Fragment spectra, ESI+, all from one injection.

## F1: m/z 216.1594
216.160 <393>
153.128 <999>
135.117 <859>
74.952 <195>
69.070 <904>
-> Ion formula C11H22NO3+; adduct and structure open. Confidence 0.99. Eluted at 1226 s. Energy setting: 30.
Peaks:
m/z 216.160 precursor
m/z 153.128 C10H17O+ (loss of CH5NO2)
m/z 135.117 C10H15+ (loss of CH7NO3)
m/z 69.070 C5H9+ (loss of C6H13NO3)

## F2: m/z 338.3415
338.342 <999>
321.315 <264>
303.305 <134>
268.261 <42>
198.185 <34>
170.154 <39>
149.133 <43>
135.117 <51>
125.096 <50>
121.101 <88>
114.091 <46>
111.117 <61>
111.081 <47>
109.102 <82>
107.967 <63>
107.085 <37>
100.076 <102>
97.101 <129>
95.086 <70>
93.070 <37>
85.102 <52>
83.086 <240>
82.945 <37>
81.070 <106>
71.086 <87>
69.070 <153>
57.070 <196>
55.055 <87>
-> FA 22:1 amide, C22H43NO, [M+H]+ (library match). (fatty acid amide). Eluted at 1229 s. Energy setting: 30.
Peaks:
m/z 338.342 precursor
m/z 321.315 C22H41O+ (loss of NH3)
m/z 303.305 C22H39+ (loss of H2O + NH3)
m/z 149.133 C11H17+ (loss of C11H27NO)
m/z 135.117 C10H15+
m/z 121.101 C9H13+
m/z 114.091 C6H12NO+
m/z 111.117 C8H15+
m/z 109.102 C8H13+
m/z 107.085 C8H11+
m/z 100.076 C5H10NO+
m/z 97.101 C7H13+
m/z 95.086 C7H11+
m/z 93.070 C7H9+
m/z 83.086 C6H11+
m/z 81.070 C6H9+
m/z 71.086 C5H11+
m/z 69.070 C5H9+
m/z 57.070 C4H9+
m/z 55.055 C4H7+

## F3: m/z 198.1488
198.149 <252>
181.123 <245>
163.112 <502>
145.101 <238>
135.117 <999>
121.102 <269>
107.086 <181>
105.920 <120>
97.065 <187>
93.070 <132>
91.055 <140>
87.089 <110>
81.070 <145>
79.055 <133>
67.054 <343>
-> Ion formula C11H20NO2+; adduct and structure open. Confidence 1.00. Eluted at 1226 s. Energy setting: 30.
Peaks:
m/z 198.149 precursor
m/z 181.123 C11H17O2+ (loss of NH3)
m/z 163.112 C11H15O+ (loss of H2O + NH3)
m/z 145.101 C11H13+ (loss of 2 H2O + NH3)
m/z 135.117 C10H15+ (loss of CH5NO2)
m/z 121.102 C9H13+ (loss of C2H7NO2)
m/z 107.086 C8H11+ (loss of C3H9NO2)
m/z 97.065 C6H9O+ (loss of C5H11NO)
m/z 93.070 C7H9+ (loss of C4H11NO2)
m/z 91.055 C7H7+ (loss of C4H13NO2)
m/z 81.070 C6H9+ (loss of C5H11NO2)
m/z 79.055 C6H7+ (loss of C5H13NO2)
m/z 67.054 C5H7+ (loss of C6H13NO2)

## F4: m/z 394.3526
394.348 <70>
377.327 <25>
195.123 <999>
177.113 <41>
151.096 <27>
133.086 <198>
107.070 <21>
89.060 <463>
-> Ion C21H48NO5+, likely [M+NH4]+ of C21H44O5; structure open. Likely class: Organooxygen compounds. Confidence 0.98. Eluted at 1203 s. Energy setting: 30.
Candidates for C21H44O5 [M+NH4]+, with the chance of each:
2-[2-[2-(2-tridecoxyethoxy)ethoxy]ethoxy]ethanol, CCCCCCCCCCCCCOCCOCCOCCOCCO: 0.13
2-[2-[2-(2-tridecan-7-yloxyethoxy)ethoxy]ethoxy]ethanol, CCCCCCC(CCCCCC)OCCOCCOCCOCCO: 0.06
CCCCCCCCCCCC(C)OCCOCCOCCOCCO (in silico): 0.04
other: 0.77
Peaks:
m/z 195.123 C8H19O5+ (loss of C13H29N)

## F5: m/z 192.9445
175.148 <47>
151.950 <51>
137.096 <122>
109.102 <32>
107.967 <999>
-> No annotation. Eluted at 1221 s. Energy setting: 30.

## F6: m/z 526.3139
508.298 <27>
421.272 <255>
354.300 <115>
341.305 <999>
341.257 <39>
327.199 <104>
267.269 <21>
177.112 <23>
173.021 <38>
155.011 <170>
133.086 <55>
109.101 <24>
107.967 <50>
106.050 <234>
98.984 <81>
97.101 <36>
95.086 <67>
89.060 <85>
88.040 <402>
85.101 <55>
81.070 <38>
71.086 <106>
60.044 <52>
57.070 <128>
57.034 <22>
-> C24H48NO9P, [M+H]+: LPS 18:0 or an isomer (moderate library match). Eluted at 1206 s. Energy setting: 30.
Peaks:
m/z 421.272 C21H42O6P+ (loss of C3H7NO3)
m/z 354.300 C21H40NO3+ (loss of C3H9O6P)
m/z 341.305 C21H41O3+ (loss of C3H8NO6P)
m/z 267.269 C18H35O+
m/z 177.112 C8H17O4+
m/z 173.021 C3H10O6P+
m/z 155.011 C3H8O5P+
m/z 133.086 C6H13O3+
m/z 109.101 C8H13+
m/z 106.050 C3H8NO3+
m/z 98.984 H4O4P+
m/z 97.101 C7H13+
m/z 95.086 C7H11+

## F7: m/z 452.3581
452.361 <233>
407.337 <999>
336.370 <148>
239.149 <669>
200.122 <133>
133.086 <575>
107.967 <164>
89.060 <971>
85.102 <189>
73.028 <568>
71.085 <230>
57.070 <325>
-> Tentative composition C23H50NO7+. Likely class: Carboxylic acids and derivatives. Confidence 0.87. Eluted at 1236 s. Energy setting: 30.
Peaks:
m/z 452.361 precursor
m/z 407.337 C22H47O6+ (loss of CH3NO)
m/z 239.149 C10H23O6+
m/z 133.086 C6H13O3+
m/z 89.060 C4H9O2+
m/z 85.102 C6H13+
m/z 73.028 C3H5O2+
m/z 71.085 C5H11+
m/z 57.070 C4H9+

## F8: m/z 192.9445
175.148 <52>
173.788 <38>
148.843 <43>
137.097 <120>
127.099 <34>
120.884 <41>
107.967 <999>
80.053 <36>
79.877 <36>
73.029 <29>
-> Unassigned. Eluted at 1234 s. Energy setting: 30.

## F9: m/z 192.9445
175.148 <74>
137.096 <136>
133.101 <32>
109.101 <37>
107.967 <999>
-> No confident match or formula. Eluted at 1225 s. Energy setting: 30.

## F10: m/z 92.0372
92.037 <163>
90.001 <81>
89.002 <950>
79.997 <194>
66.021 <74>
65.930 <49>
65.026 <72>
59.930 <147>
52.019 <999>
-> No annotation. Eluted at 1230 s. Energy setting: 30.

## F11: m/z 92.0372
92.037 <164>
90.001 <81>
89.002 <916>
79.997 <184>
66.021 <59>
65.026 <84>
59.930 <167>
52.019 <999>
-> No confident match or formula. Eluted at 1238 s. Energy setting: 30.

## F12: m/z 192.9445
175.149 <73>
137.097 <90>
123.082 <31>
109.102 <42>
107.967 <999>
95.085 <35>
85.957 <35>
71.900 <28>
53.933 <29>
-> No annotation. Eluted at 1211 s. Energy setting: 30.

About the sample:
MS platform: Thermo Q Exactive Orbitrap
Study design: Mouse intestinal contents were profiled by untargeted metabolomics to see how enterotoxigenic Bacteroides fragilis and its toxin BFT change the gut metabolome.
Run type: pooled QC
Sample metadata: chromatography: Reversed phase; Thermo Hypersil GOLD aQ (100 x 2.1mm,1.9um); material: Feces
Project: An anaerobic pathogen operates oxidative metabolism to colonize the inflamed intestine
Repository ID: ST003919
